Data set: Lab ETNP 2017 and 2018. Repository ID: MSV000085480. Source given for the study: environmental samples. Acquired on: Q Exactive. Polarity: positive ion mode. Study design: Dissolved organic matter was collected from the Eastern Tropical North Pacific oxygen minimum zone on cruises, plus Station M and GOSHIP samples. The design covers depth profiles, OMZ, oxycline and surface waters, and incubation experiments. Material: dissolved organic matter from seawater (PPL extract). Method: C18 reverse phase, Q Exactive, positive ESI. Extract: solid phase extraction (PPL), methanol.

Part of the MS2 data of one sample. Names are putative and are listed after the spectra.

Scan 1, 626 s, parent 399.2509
83.0857 273 <C6H11+>
98.9843 197 <H4O4P+>
101.0963 400 <C6H13O+ (piece *CCOCCCC)>
125.0000 69 <C2H6O4P+>
143.0106 172 <C2H8O5P+>
199.0732 1000 <C6H16O5P+>
225.0890 21 <C8H18O5P+>
243.0997 33 <C8H20O6P+>
296.2956 29
299.1623 353 <C12H28O6P+ (piece *OP(=O)(OCCOCCCC)OCCOCCCC)>
399.2505 71 <precursor>
Scan 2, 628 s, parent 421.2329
81.0702 16 <C6H9+>
95.0856 21 <C7H11+>
107.0859 16 <C8H11+>
109.1016 25 <C8H13+>
119.0859 13 <C9H11+>
121.1014 16 <C9H13+>
123.0803 17 <C8H11O+>
123.1170 19 <C9H15+>
133.1009 18 <C10H13+>
135.1169 12
141.0889 15 <C6H14NaO2+>
146.9820 291 <C2H5NaO4P+>
147.1167 13 <C11H15+>
149.1326 15 <C11H17+>
159.1168 13 <C12H15+>
163.1122 32 <C11H15O+>
203.0443 56 <C6H13NaO4P+>
221.0552 114 <C6H15NaO5P+>
321.1443 314 <C12H27NaO6P+>
341.2674 40 <C18H38NaO4+ loss of HPO3>
385.2744 14
421.2332 1000 <precursor>
Scan 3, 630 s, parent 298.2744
79.0544 135 <C6H7+>
81.0701 831 <C6H9+>
83.0857 611 <C6H11+>
95.0856 548 <C7H11+>
97.1013 683 <C7H13+>
107.0856 289 <C8H11+>
109.1013 456 <C8H13+>
111.1169 339 <C8H15+>
119.0856 152 <C9H11+>
121.1013 166 <C9H13+>
123.1169 484 <C9H15+>
125.1326 136 <C9H17+>
133.1013 243 <C10H13+>
141.1275 1000 <C9H17O+>
147.1169 182 <C11H15+>
161.1326 156 <C12H17+>
175.1483 141
245.2267 431 <C18H29+ loss of 2 H2O + NH3>
253.2529 267 <C17H33O+ loss of CH3NO>
263.2372 392 <C18H31O+ loss of H2O + NH3>
281.2477 193 <C18H33O2+ loss of NH3>
298.2744 438 <precursor>
Scan 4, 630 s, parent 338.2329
81.0701 101 <C6H9+>
83.0858 165 <C6H11+>
95.0856 39
97.0649 68 <C6H9O+>
98.0966 69 <C6H12N+>
99.0805 40 <C6H11O+>
100.1122 52 <C6H14N+>
109.0649 195 <C7H9O+>
111.0807 39
126.0915 1000 <C7H12NO+>
127.0755 97 <C7H11O2+>
139.0755 109 <C8H11O2+>
156.1021 65 <C8H14NO2+>
157.0863 34
165.1277 45 <C11H17O+>
180.1748 56 <C12H22N+>
195.1382 99 <C12H19O2+>
208.1699 917 <C13H22NO+>
226.1805 37
299.0624 41
303.2319 40
338.2343 134 <precursor>
Scan 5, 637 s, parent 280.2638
81.0701 905 <C6H9+>
83.0857 510 <C6H11+>
93.0699 239 <C7H9+>
95.0855 1000 <C7H11+>
97.1012 371 <C7H13+>
100.0757 166 <C5H10NO+>
105.0699 174 <C8H9+>
107.0855 243 <C8H11+>
109.1012 672 <C8H13+>
119.0856 250 <C9H11+>
121.1012 283 <C9H13+>
123.1168 341 <C9H15+>
133.1012 351 <C10H13+>
135.1168 205 <C10H15+>
147.1169 252 <C11H15+>
149.0234 417
149.1325 175 <C11H17+>
150.0268 411
161.1325 214
245.2265 521 <C18H29+ loss of H2O + NH3>
263.2371 480 <C18H31O+ loss of NH3>
280.2635 327 <precursor>
Scan 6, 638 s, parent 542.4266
81.0702 25
83.0858 42 <C6H11+>
85.1014 279 <C6H13+>
87.0443 58 <C4H7O2+>
89.0599 1000 <C4H9O2+>
95.0858 35
97.1011 51 <C7H13+>
99.1170 42 <C7H15+>
107.0702 28 <C4H11O3+>
109.1016 30
117.0913 55 <C6H13O2+>
133.0861 581 <C6H13O3+>
141.1640 30
155.1799 27 <C11H23+>
177.1124 197 <C8H17O4+>
228.1970 35
239.1499 25 <C10H23O6+>
243.2318 59 <C15H31O2+>
287.2587 37
327.2018 77 <C14H31O8+>
371.2285 40 <C16H35O9+>
525.4008 83 <C27H57O9+ loss of NH3>
Scan 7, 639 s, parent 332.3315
81.0701 12
91.0543 479 <C7H7+>
95.0858 12
119.0857 32 <C9H11+>
240.2689 271 <C16H34N+ loss of C7H8>
279.2321 10
332.3317 1000 <precursor>
Scan 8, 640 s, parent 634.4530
85.1014 201 <C6H13+ (piece *CCCCCC)>
87.0442 181 <C4H7O2+>
89.0599 1000 <C4H9O2+ (piece *CCOCCO)>
121.0649 201 <C8H9O+>
131.0704 69 <C6H11O3+>
133.0861 706 <C6H13O3+ (piece *CCOCCOCCO)>
135.0805 43 <C9H11O+>
147.0806 116 <C10H11O+>
149.0963 65 <C10H13O+>
163.1118 44 <C11H15O+>
165.0912 137 <C10H13O2+>
175.0966 38 <C8H15O4+>
177.1124 199 <C8H17O4+ (piece *CCOCCOCCOCCO)>
191.1069 36 <C12H15O2+>
209.1175 55 <C12H17O3+>
247.2060 271 <C17H27O+ (piece *CCOc1ccc(CCCCCCCCC)cc1)>
273.2216 37 <C19H29O+>
291.2322 392 <C19H31O2+ (piece *CCOCCOc1ccc(CCCCCCCCC)cc1)>
335.2584 66 <C21H35O3+ (piece *CCOCCOCCOc1ccc(CCCCCCCCC)cc1)>
491.2852 46 <C24H43O10+ (piece *c1ccc(OCCOCCOCCOCCOCCOCCOCCOCCOCCO)cc1)>
617.4269 110 <C33H61O10+ loss of NH3>
634.4534 58 <precursor>

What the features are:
1 (399.2509): Neutral formula C18H39O7P ([M+H]+); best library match Tri(butoxyethyl)phosphate, SMILES CCCCOCCOP(=O)(OCCOCCCC)OCCOCCCC.
2 (421.2329): Ion C18H39NaO7P+, likely [M+Na]+ of C18H39O7P; structure open.
Structure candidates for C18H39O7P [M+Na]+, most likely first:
- Tri(butoxyethyl)phosphate, CCCCOCCOP(=O)(OCCOCCCC)OCCOCCCC, p=0.16
- none of these, p=0.84
3 (298.2744): The ion is C18H36NO2+.
4 (338.2329): The ion is C19H32NO4+.
5 (280.2638): The ion is C18H34NO+.
6 (542.4266): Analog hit: Polidocanol | CCCCCCCCCCCCOCCOCCOCCOCCOCCOCCOCCOCCOCCO | [M+NH4]+ | delta -58.0419 | -C3H6O. 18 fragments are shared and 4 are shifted. That gives C27H56O9 ([M+NH4]+). Treat the relationship as a lead only.
7 (332.3315): The ion is C23H42N+.
8 (634.4530): [M+NH4]+ of Nonoxynol-9 (C33H60O10); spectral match. CCCCCCCCCc1ccc(OCCOCCOCCOCCOCCOCCOCCOCCOCCO)cc1
